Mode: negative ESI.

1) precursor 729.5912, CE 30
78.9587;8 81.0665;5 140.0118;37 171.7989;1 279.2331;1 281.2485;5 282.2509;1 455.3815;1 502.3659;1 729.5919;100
Lipid PE-Cer 39:1;O2 (C41H83N2O6P, [M-H]-); chains and positions are not fixed. Elutes at 16.3 min.
Peaks:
  729.5919 = precursor
  281.2485 = C18H33O2-
  140.0118 = C2H7NO4P-
  78.9587 = O3P-

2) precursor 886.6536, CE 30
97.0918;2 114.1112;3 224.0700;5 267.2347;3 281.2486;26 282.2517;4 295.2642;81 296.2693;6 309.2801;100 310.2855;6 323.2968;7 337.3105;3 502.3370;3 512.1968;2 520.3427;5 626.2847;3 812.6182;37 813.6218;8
Head-group and chain ions give phosphatidylcholine: PC 19:1_20:1, C47H90NO8P, [M+CH3COO]-. Elutes at 16.3 min.
Peaks:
  812.6182 = C46H87NO8P-
  309.2801 = C20H37O2-
  295.2642 = C19H35O2-
  281.2486 = C18H33O2-
  224.0700 = C7H15NO5P-

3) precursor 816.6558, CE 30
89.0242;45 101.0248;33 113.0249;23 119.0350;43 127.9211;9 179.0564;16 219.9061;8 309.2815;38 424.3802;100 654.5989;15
Lipid HexCer 40:0;O4 (C46H91NO10, [M-H]-); chains and positions are not fixed. Elutes at 16.3 min.
Peaks:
  424.3802 = C26H50NO3-
  179.0564 = C6H11O6-
  119.0350 = C4H7O4-
  113.0249 = C5H5O3-
  101.0248 = C4H5O3-
  89.0242 = C3H5O3-

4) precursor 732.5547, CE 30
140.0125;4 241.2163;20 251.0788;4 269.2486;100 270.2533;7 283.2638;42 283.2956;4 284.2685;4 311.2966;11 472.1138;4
Fragments are those of a phosphatidylethanolamine. Mass fits PE 17:0_18:0, C40H80NO8P, as [M-H]-. Elutes at 16.3 min.
Peaks:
  311.2966 = C20H39O2-
  283.2638 = C18H35O2-
  269.2486 = C17H33O2-
  140.0125 = C2H7NO4P-

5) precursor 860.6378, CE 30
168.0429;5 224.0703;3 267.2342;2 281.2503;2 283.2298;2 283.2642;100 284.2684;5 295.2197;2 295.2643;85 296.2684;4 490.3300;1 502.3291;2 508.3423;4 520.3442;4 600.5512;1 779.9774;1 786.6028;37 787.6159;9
PC 18:0_19:1, C45H88NO8P, [M+CH3COO]-; phosphatidylcholine by its class-specific fragments. Elutes at 16.4 min.
Peaks:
  786.6028 = C44H85NO8P-
  508.3423 = C25H51NO7P-
  295.2643 = C19H35O2-
  283.2642 = C18H35O2-
  168.0429 = C4H11NO4P-

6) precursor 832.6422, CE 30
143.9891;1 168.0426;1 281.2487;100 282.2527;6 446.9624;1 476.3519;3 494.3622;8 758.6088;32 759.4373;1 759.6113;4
Ion C46H91NO9P-, likely [M+CH3COO]- of C44H88NO7P; structure open. Elutes at 16.4 min.
Peaks:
  758.6088 = C43H85NO7P-
  494.3622 = C25H53NO6P-
  281.2487 = C18H33O2-

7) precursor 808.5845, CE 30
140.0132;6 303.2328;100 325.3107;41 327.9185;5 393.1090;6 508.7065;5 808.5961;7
PE 20:4_21:0, C46H84NO8P, [M-H]-; phosphatidylethanolamine by its class-specific fragments. Elutes at 16.4 min.
Peaks:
  325.3107 = C21H41O2-
  303.2328 = C20H31O2-

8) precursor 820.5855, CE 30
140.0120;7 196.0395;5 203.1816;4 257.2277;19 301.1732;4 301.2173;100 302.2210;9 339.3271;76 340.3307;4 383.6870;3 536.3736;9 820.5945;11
Head-group and chain ions give phosphatidylethanolamine: PE 20:5_22:0, C47H84NO8P, [M-H]-. Elutes at 16.5 min.
Peaks:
  820.5945 = precursor
  536.3736 = C27H55NO7P-
  339.3271 = C22H43O2-
  301.2173 = C20H29O2-
  257.2277 = C19H29-
  140.0120 = C2H7NO4P-

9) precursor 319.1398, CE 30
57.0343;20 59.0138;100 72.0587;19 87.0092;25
Composition C14H23O8-; not identified further. This ion alone may not settle the call. Elutes at 16.5 min.
Peaks:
  87.0092 = C3H3O3-
  59.0138 = C2H3O2-
  57.0343 = C3H5O-

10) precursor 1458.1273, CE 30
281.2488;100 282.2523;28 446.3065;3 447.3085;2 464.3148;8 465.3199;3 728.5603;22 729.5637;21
Composition C82H159N2O14P2-; not identified further. This ion alone may not settle the call. Elutes at 16.5 min.
Peaks:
  464.3148 = C23H47NO6P-
  281.2488 = C18H33O2-

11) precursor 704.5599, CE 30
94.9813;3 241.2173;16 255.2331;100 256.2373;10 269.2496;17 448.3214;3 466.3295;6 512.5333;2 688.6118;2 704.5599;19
Ion C39H79NO7P-, likely [M-H]- of C39H80NO7P; structure open. Elutes at 16.6 min.
Peaks:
  704.5599 = precursor
  466.3295 = C23H49NO6P-
  269.2496 = C17H33O2-
  255.2331 = C16H31O2-
  241.2173 = C15H29O2-

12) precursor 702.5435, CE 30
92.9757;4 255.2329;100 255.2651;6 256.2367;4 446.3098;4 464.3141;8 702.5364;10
Ion C39H77NO7P-, likely [M-H]- of C39H78NO7P; structure open. Elutes at 16.6 min.
Peaks:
  702.5364 = precursor
  464.3141 = C23H47NO6P-
  255.2329 = C16H31O2-

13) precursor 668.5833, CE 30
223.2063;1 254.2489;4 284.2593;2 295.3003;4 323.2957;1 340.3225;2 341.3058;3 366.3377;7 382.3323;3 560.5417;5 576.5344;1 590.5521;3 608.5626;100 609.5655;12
Composition C40H78NO6-; not identified further. Elutes at 16.6 min.
Peaks:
  608.5626 = C38H74NO4-
  560.5417 = C37H70NO2-
  366.3377 = C23H44NO2-

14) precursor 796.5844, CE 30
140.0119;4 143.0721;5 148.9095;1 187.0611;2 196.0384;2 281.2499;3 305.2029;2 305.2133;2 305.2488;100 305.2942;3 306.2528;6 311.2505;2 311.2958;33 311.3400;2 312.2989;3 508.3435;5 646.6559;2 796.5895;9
Lipid: PE 20:0_20:3 (C45H84NO8P, [M-H]-). Elutes at 16.6 min.
Peaks:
  796.5895 = precursor
  311.2958 = C20H39O2-
  305.2488 = C20H33O2-
  143.0721 = C7H11O3-

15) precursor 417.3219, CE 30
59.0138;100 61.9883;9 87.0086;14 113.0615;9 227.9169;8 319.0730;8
Composition C23H45O6-; not identified further. Elutes at 16.6 min.
Peaks:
  113.0615 = C6H9O2-
  87.0086 = C3H3O3-
  59.0138 = C2H3O2-

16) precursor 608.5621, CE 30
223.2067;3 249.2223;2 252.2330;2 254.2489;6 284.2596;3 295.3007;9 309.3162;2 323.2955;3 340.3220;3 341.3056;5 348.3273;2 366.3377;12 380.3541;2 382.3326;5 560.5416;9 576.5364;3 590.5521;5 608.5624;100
Composition C38H74NO4-; not identified further. Elutes at 16.6 min.
Peaks:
  608.5624 = precursor
  590.5521 = C38H72NO3-
  576.5364 = C37H70NO3-
  560.5416 = C37H70NO2-
  382.3326 = C23H44NO3-
  380.3541 = C24H46NO2-
  366.3377 = C23H44NO2-
  348.3273 = C23H42NO-
  341.3056 = C21H41O3-
  340.3220 = C21H42NO2-
  323.2955 = C21H39O2-
  309.3162 = C21H41O-
  295.3007 = C20H39O-
  284.2596 = C17H34NO2-
  254.2489 = C16H32NO-
  252.2330 = C16H30NO-
  249.2223 = C17H29O-
  223.2067 = C15H27O-

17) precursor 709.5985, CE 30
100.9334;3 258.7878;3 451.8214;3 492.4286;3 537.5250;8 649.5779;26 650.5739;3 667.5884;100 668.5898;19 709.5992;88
Composition C43H81O7-; not identified further. Elutes at 16.7 min.
Peaks:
  709.5992 = precursor
  667.5884 = C41H79O6-
  649.5779 = C41H77O5-
  537.5250 = C35H69O3-

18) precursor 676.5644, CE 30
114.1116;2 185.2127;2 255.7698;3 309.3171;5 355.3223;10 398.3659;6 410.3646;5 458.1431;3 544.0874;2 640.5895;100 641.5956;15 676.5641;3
Lipid Cer 39:0;O4 (C39H79NO5, [M+Cl]-); chains and positions are not fixed. Elutes at 16.7 min.
Peaks:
  676.5641 = precursor
  640.5895 = C39H78NO5-
  355.3223 = C22H43O3-
  309.3171 = C21H41O-

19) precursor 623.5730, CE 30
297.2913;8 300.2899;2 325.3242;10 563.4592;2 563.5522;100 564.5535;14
Ion C38H75N2O4-, likely [M+CH3COO]- of C36H72N2O2; structure open. Elutes at 16.7 min.
Peaks:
  563.5522 = C36H71N2O2-
  297.2913 = C18H37N2O-
Ranked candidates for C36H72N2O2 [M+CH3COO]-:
  N-[2-(hexadecanoylamino)ethyl]octadecanamide, CCCCCCCCCCCCCCCCCC(=O)NCCNC(=O)CCCCCCCCCCCCCCC (0.12)
  other (0.88)

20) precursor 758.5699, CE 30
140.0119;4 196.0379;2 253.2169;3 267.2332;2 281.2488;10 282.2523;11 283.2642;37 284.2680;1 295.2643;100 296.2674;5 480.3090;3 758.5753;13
Head-group and chain ions give phosphatidylethanolamine: PE 18:0_19:1, C42H82NO8P, [M-H]-. Double-bond positions are not determined. Elutes at 16.7 min.
Peaks:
  758.5753 = precursor
  295.2643 = C19H35O2-
  283.2642 = C18H35O2-
  281.2488 = C18H33O2-

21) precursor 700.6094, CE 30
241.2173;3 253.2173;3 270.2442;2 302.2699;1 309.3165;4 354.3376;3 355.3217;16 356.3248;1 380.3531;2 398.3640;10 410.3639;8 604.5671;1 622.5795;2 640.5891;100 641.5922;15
Lipid Cer 39:0;O4 (C39H79NO5, [M+CH3COO]-); chains and positions are not fixed. Elutes at 16.7 min.
Peaks:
  640.5891 = C39H78NO5-
  410.3639 = C25H48NO3-
  398.3640 = C24H48NO3-
  355.3217 = C22H43O3-

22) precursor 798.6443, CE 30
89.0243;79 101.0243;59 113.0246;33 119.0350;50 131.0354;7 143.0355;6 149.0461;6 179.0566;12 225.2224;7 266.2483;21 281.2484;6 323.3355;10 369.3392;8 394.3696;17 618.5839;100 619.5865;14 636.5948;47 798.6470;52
Lipid HexCer 40:1;O3 (C46H89NO9, [M-H]-); chains and positions are not fixed. Elutes at 16.8 min.
Peaks:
  798.6470 = precursor
  636.5948 = C40H78NO4-
  618.5839 = C40H76NO3-
  394.3696 = C25H48NO2-
  281.2484 = C18H33O2-
  266.2483 = C17H32NO-
  225.2224 = C15H29O-
  179.0566 = C6H11O6-
  149.0461 = C5H9O5-
  143.0355 = C6H7O4-
  131.0354 = C5H7O4-
  119.0350 = C4H7O4-
  113.0246 = C5H5O3-
  101.0243 = C4H5O3-
  89.0243 = C3H5O3-

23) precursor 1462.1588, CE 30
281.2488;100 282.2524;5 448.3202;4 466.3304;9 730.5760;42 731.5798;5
Composition C82H163N2O14P2-; not identified further. This ion alone may not settle the call. Elutes at 16.8 min.
Peaks:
  466.3304 = C23H49NO6P-
  281.2488 = C18H33O2-

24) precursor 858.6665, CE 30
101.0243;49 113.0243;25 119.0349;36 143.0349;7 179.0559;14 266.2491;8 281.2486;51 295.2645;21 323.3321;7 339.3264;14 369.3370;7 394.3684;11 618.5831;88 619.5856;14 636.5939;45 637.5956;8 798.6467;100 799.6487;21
Ion C48H92NO11-, likely [M+CH3COO]- of C46H89NO9; structure open. Elutes at 16.8 min.
Peaks:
  798.6467 = C46H88NO9-
  636.5939 = C40H78NO4-
  618.5831 = C40H76NO3-
  394.3684 = C25H48NO2-
  369.3370 = C23H45O3-
  339.3264 = C22H43O2-
  323.3321 = C22H43O-
  295.2645 = C19H35O2-
  281.2486 = C18H33O2-
  266.2491 = C17H32NO-
  179.0559 = C6H11O6-
  143.0349 = C6H7O4-
  119.0349 = C4H7O4-
  113.0243 = C5H5O3-
  101.0243 = C4H5O3-

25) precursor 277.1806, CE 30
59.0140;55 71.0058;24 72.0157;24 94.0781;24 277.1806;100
Composition C17H25O3-; not identified further. Elutes at 16.9 min.
Peaks:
  277.1806 = precursor
  59.0140 = C2H3O2-

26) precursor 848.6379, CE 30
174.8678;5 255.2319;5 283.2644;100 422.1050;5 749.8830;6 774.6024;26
PC 18:0_18:0, C44H88NO8P, [M+CH3COO]-; phosphatidylcholine by its class-specific fragments. Branching and the place of the chain on the backbone are not determined. Elutes at 16.9 min.
Peaks:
  774.6024 = C43H85NO8P-
  283.2644 = C18H35O2-

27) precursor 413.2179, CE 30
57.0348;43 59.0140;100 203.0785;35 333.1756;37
Composition C21H33O8-; not identified further. Elutes at 16.9 min.
Peaks:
  59.0140 = C2H3O2-
  57.0348 = C3H5O-

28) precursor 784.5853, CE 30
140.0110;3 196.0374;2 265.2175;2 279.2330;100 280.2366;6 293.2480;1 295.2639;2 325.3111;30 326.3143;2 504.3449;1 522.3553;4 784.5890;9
Head-group and chain ions give phosphatidylethanolamine: PE 18:2_21:0, C44H84NO8P, [M-H]-. Elutes at 16.9 min.
Peaks:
  784.5890 = precursor
  522.3553 = C26H53NO7P-
  325.3111 = C21H41O2-
  279.2330 = C18H31O2-

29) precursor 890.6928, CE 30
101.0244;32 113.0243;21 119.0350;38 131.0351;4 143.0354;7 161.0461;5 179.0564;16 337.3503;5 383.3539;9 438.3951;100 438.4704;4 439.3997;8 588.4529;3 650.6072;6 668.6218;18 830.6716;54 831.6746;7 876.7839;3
Ion C49H96NO12-, likely [M+CH3COO]- of C47H93NO10; structure open. Elutes at 16.9 min.
Peaks:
  830.6716 = C47H92NO10-
  668.6218 = C41H82NO5-
  438.3951 = C27H52NO3-
  383.3539 = C24H47O3-
  179.0564 = C6H11O6-
  161.0461 = C6H9O5-
  143.0354 = C6H7O4-
  131.0351 = C5H7O4-
  119.0350 = C4H7O4-
  113.0243 = C5H5O3-
  101.0244 = C4H5O3-

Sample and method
Source: Caenorhabditis elegans
Mass spectrometer: Thermo Orbitrap ID-X Tribrid
Preparation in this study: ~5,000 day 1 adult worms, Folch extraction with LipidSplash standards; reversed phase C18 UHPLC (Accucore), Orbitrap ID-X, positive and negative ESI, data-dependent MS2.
Sample metadata: method: negative mode lipidomics, C18; time: day 1 adult; material: whole worms (day 1 adults); medium: NGM plates with OP50, 51 mM NaCl; genotype: osm-8(dr170) mutant
Title: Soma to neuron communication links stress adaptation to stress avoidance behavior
